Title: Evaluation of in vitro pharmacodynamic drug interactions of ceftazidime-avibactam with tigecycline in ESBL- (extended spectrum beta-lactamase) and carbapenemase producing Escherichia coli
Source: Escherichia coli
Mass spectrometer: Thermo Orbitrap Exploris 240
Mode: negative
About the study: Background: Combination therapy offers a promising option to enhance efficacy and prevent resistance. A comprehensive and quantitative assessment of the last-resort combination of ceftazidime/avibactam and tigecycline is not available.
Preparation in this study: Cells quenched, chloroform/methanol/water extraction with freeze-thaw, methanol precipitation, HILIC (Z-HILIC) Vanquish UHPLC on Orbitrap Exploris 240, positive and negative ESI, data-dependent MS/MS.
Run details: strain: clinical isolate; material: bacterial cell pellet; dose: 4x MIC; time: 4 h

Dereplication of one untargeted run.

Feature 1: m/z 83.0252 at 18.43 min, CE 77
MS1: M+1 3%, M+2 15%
very strong, >50%:
83.0253 [C3H3N2O- (precursor)]
strong, 15-50%:
41.0146,41.9987 [CNO- (loss of C2H3N)]
medium, 4-15%:
40.0069,40.0194 [C2H2N- (loss of HNCO)],68.0017 [C2N2O-•]
Annotation: C3H3N2O-; most likely C3H4N2O as [M-H]-. No structure assigned. Confidence 0.98.
Chance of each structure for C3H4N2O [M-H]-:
- N-cyanoacetamide, CC(=O)NC#N (0.31)
- not listed (0.69)

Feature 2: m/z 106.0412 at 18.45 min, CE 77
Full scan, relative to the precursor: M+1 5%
very strong, >50%:
106.0413 [C5H4N3- (precursor)]
medium, 4-15%:
41.0146,64.0194 [C4H2N- (loss of CH2N2)],65.0146 [C3HN2- (loss of C2H3N)]
Annotation: The ion is C5H4N3-. Confidence 1.00.

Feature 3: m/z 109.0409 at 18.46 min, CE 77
very strong, >50%:
67.0304 [C3H3N2- (loss of C2H2O)],109.0410 [C5H5N2O- (precursor)]
strong, 15-50%:
58.0299,82.0300 [C4H4NO- (loss of HCN)]
medium, 4-15%:
40.0193 [C2H2N- (loss of C3H3NO)],41.9986 [CNO- (loss of C4H5N)],76.0278
Annotation: C5H5N2O-; most likely C5H6N2O as [M-H]-. No structure assigned. Confidence 0.99.
Chance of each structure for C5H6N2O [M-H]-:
- N-(1-cyanoethenyl)acetamide, C=C(C#N)NC(C)=O (0.09)
- N-[(Z)-2-cyanoethenyl]acetamide, CC(=O)NC=CC#N (0.08)
- not listed (0.83)

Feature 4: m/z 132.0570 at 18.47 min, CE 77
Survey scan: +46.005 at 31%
very strong, >50%:
65.0150 [C3HN2- (loss of C4H5N)],67.0304 [C3H3N2- (loss of C4H3N)],91.0307 [C5H3N2- (loss of C2H3N)],132.0569 [C7H6N3- (precursor)]
Annotation: C7H6N3-; most likely C7H7N3 as [M-H]-. No structure assigned. Confidence 0.98.

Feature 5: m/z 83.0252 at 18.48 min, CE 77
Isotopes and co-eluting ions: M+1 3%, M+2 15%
very strong, >50%:
83.0253 [C3H3N2O- (precursor)]
strong, 15-50%:
41.0146
medium, 4-15%:
40.0068,40.0193 [C2H2N- (loss of HNCO)],41.9987 [CNO- (loss of C2H3N)],68.0016 [C2N2O-•]
Annotation: C3H3N2O-; most likely C3H4N2O as [M-H]-. No structure assigned. Confidence 0.98.
Chance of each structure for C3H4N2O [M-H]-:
- N-cyanoacetamide, CC(=O)NC#N (0.31)
- not listed (0.69)

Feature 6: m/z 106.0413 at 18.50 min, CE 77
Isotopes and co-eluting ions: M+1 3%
very strong, >50%:
41.0146,106.0414 [C5H4N3- (precursor)]
strong, 15-50%:
65.0146 [C3HN2- (loss of C2H3N)]
medium, 4-15%:
64.0195 [C4H2N- (loss of CH2N2)]
Annotation: C5H4N3-; most likely C5H5N3 as [M-H]-. No structure assigned. Confidence 0.90.
Chance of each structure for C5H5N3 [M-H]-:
- 5-ethynyl-1H-imidazol-2-amine, C#Cc1cnc(N)[nH]1 (0.10)
- CC(CC#N)=NC#N (in silico) (0.04)
- not listed (0.86)

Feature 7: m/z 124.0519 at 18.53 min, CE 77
very strong, >50%:
41.0146,82.0416 [C3H4N3- (loss of C2H2O)],124.0524 [C5H6N3O- (precursor)]
strong, 15-50%:
66.0350 [C4H4N- (loss of CH2N2O)],77.9495,82.0301 [C4H4NO- (loss of CH2N2)],115.1471
Annotation: C5H6N3O-; most likely C5H7N3O as [M-H]-. No structure assigned. Confidence 0.93.
Chance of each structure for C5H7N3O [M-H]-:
- CC1=NC(=N)NC(=O)C1 (in silico) (0.06)
- 6-amino-2-imino-3H-pyridin-4-ol, N=C1CC(O)=CC(N)=N1 (0.04)
- not listed (0.90)

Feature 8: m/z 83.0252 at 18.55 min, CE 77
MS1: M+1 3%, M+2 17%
very strong, >50%:
83.0253 [C3H3N2O- (precursor)]
strong, 15-50%:
41.0146
medium, 4-15%:
40.0069,40.0193 [C2H2N- (loss of HNCO)],41.9986 [CNO- (loss of C2H3N)],68.0019 [C2N2O-•]
weak, <4%:
49.9176
Annotation: C3H3N2O-; most likely C3H4N2O as [M-H]-. No structure assigned. Confidence 0.98.
Chance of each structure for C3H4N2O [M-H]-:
- N-cyanoacetamide, CC(=O)NC#N (0.31)
- not listed (0.69)

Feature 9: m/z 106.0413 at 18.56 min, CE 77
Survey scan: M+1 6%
very strong, >50%:
41.0146,106.0413 [C5H4N3- (precursor)]
strong, 15-50%:
65.0147 [C3HN2- (loss of C2H3N)]
medium, 4-15%:
64.0194 [C4H2N- (loss of CH2N2)]
weak, <4%:
43.9955
Annotation: C5H4N3-; most likely C5H5N3 as [M-H]-. No structure assigned. Confidence 0.90.
Chance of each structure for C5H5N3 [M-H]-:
- 5-ethynyl-1H-imidazol-2-amine, C#Cc1cnc(N)[nH]1 (0.10)
- CC(CC#N)=NC#N (in silico) (0.04)
- not listed (0.86)

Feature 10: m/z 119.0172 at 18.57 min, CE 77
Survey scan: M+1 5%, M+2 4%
very strong, >50%:
76.9702 [CHO2S- (loss of C3H6)],119.0172 [C4H7O2S- (precursor)]
medium, 4-15%:
42.0667,59.9675,60.9754 [CHOS- (loss of C3H6O)],101.0068 [C4H5OS- (loss of H2O)]
weak, <4%:
55.0198 [C3H3O- (loss of CH4OS)]
Annotation: Tentative composition C4H7O2S-. Likely class: Sulfonyls. Confidence 0.51.

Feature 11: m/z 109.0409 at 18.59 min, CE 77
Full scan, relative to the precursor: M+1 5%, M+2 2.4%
very strong, >50%:
67.0303 [C3H3N2- (loss of C2H2O)],109.0410 [C5H5N2O- (precursor)]
strong, 15-50%:
41.9987 [CNO- (loss of C4H5N)],82.0303 [C4H4NO- (loss of HCN)]
medium, 4-15%:
40.0194 [C2H2N- (loss of C3H3NO)],50.0038 [C3N- (loss of C2H5NO)],58.0302
Annotation: C5H5N2O-; most likely C5H6N2O as [M-H]-. No structure assigned. Confidence 0.98.
Chance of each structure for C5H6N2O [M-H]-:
- N-[(Z)-2-cyanoethenyl]acetamide, CC(=O)NC=CC#N (0.31)
- N-(1-cyanoethenyl)acetamide, C=C(C#N)NC(C)=O (0.12)
- 1-Acetylimidazole, CC(=O)n1ccnc1 (0.04)
- not listed (0.53)

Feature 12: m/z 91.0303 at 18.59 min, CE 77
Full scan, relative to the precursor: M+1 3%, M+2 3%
very strong, >50%:
50.0038 [C3N- (loss of C2H3N)],91.0302 [C5H3N2- (precursor)]
strong, 15-50%:
40.0194
medium, 4-15%:
64.0193 [C4H2N- (loss of HCN)]
Annotation: The ion is C5H3N2-. Confidence 1.00.

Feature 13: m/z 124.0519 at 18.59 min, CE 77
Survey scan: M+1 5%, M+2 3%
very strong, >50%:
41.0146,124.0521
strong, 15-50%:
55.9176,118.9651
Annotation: The ion is C5H6N3O-. Confidence 0.91.
Chance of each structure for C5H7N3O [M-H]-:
- 5-imino-1-methyl-4-methylideneimidazolidin-2-one, C=C1NC(=O)N(C)C1=N (0.14)
- not listed (0.86)

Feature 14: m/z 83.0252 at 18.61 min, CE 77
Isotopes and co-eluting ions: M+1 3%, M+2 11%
very strong, >50%:
83.0253 [C3H3N2O- (precursor)]
strong, 15-50%:
41.0146
medium, 4-15%:
40.0068,40.0194 [C2H2N- (loss of HNCO)],41.9987 [CNO- (loss of C2H3N)],68.0019 [C2N2O-•]
weak, <4%:
44.9360
Annotation: The ion is C3H3N2O-. Confidence 1.00.

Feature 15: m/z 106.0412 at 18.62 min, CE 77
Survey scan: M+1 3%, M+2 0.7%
very strong, >50%:
106.0413 [C5H4N3- (precursor)]
strong, 15-50%:
41.0146
medium, 4-15%:
65.0146 [C3HN2- (loss of C2H3N)]
weak, <4%:
64.0195 [C4H2N- (loss of CH2N2)]
Annotation: C5H4N3-; most likely C5H5N3 as [M-H]-. No structure assigned. Confidence 0.90.
Chance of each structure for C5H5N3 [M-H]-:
- 5-ethynyl-1H-imidazol-2-amine, C#Cc1cnc(N)[nH]1 (0.10)
- CC(CC#N)=NC#N (in silico) (0.04)
- not listed (0.86)

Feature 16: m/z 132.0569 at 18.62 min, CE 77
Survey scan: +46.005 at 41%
very strong, >50%:
67.0305 [C3H3N2- (loss of C4H3N)],91.0303 [C5H3N2- (loss of C2H3N)],132.0572 [C7H6N3- (precursor)]
Annotation: C7H6N3-; most likely C7H7N3 as [M-H]-. No structure assigned. Confidence 0.96.
Chance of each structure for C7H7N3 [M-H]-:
- 1-(1H-pyrrol-2-yl)imidazole, c1c[nH]c(-n2ccnc2)c1 (0.06)
- imidazo[1,2-a]pyridin-5-amine, Nc1cccc2nccn12 (0.06)
- 3-(cyanomethyl)pentanedinitrile, N#CCC(CC#N)CC#N (0.06)
- 2-(1H-pyrrol-2-yl)-1H-imidazole, c1c[nH]c(-c2ncc[nH]2)c1 (0.05)
- 1-(1H-pyrrol-3-yl)imidazole, c1cn(-c2cc[nH]c2)cn1 (0.04)
- not listed (0.73)

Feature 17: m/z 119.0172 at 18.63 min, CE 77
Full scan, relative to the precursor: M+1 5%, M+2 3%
very strong, >50%:
76.9702 [CHO2S- (loss of C3H6)],119.0171 [C4H7O2S- (precursor)]
medium, 4-15%:
59.9676,60.9753 [CHOS- (loss of C3H6O)],94.9808
weak, <4%:
56.0450,77.9108
Annotation: Tentative composition C4H7O2S-. Likely class: Sulfonyls. Confidence 0.51.

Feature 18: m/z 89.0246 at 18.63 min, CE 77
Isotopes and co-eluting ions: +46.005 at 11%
very strong, >50%:
43.0191 [C2H3O- (loss of CH2O2)],89.0248 [C3H5O3- (precursor)]
strong, 15-50%:
40.9254,65.0459
Annotation: The ion is C3H5O3-. Confidence 1.00.

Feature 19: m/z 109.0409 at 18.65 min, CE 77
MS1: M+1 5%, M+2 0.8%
very strong, >50%:
67.0302 [C3H3N2- (loss of C2H2O)],109.0410 [C5H5N2O- (precursor)]
strong, 15-50%:
41.9986 [CNO- (loss of C4H5N)],50.0037 [C3N- (loss of C2H5NO)],82.0303 [C4H4NO- (loss of HCN)]
medium, 4-15%:
40.0193 [C2H2N- (loss of C3H3NO)],58.0300,68.0148 [C3H2NO- (loss of C2H3N)],80.8921,102.9281
Annotation: C5H5N2O-; most likely C5H6N2O as [M-H]-. No structure assigned. Confidence 0.98.
Chance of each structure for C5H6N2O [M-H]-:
- N-[(Z)-2-cyanoethenyl]acetamide, CC(=O)NC=CC#N (0.30)
- N-(1-cyanoethenyl)acetamide, C=C(C#N)NC(C)=O (0.08)
- not listed (0.62)

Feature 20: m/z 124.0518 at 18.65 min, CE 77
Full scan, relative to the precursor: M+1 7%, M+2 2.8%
very strong, >50%:
41.0147
strong, 15-50%:
41.9987 [CNO- (loss of C4H6N2)],82.0302 [C4H4NO- (loss of CH2N2)],82.0412 [C3H4N3- (loss of C2H2O)],124.0516 [C5H6N3O- (precursor)]
Annotation: The ion is C5H6N3O-. Confidence 1.00.

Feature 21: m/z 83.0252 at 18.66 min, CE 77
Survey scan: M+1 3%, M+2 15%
very strong, >50%:
83.0252 [C3H3N2O- (precursor)]
strong, 15-50%:
41.0146
medium, 4-15%:
40.0068,40.0193 [C2H2N- (loss of HNCO)],41.9986 [CNO- (loss of C2H3N)],68.0017 [C2N2O-•]
Annotation: The ion is C3H3N2O-. Confidence 1.00.

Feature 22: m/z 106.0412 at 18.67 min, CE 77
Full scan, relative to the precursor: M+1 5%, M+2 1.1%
very strong, >50%:
106.0413 [C5H4N3- (precursor)]
strong, 15-50%:
41.0146
medium, 4-15%:
64.0194 [C4H2N- (loss of CH2N2)],65.0146 [C3HN2- (loss of C2H3N)]
Annotation: C5H4N3-; most likely C5H5N3 as [M-H]-. No structure assigned. Confidence 0.90.
Chance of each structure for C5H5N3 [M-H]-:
- 5-ethynyl-1H-imidazol-2-amine, C#Cc1cnc(N)[nH]1 (0.10)
- CC(CC#N)=NC#N (in silico) (0.04)
- not listed (0.86)

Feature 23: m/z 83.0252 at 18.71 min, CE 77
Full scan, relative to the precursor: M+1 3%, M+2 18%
very strong, >50%:
83.0253 [C3H3N2O- (precursor)]
strong, 15-50%:
41.0146
medium, 4-15%:
40.0068,40.0194 [C2H2N- (loss of HNCO)],41.9986 [CNO- (loss of C2H3N)],68.0017 [C2N2O-•]
Annotation: The ion is C3H3N2O-. Confidence 1.00.

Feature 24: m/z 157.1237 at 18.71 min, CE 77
very strong, >50%:
59.0140 [C2H3O2- (loss of C7H14)],157.1240 [C9H17O2- (precursor)]
strong, 15-50%:
65.0144,130.0421
Annotation: C9H17O2-; most likely C9H18O2 as [M-H]-. No structure assigned. Confidence 0.99.

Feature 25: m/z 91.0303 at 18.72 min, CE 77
very strong, >50%:
91.0304 [C5H3N2- (precursor)]
strong, 15-50%:
40.0193,50.0038 [C3N- (loss of C2H3N)],64.0195 [C4H2N- (loss of HCN)]
Annotation: The ion is C5H3N2-. Confidence 1.00.
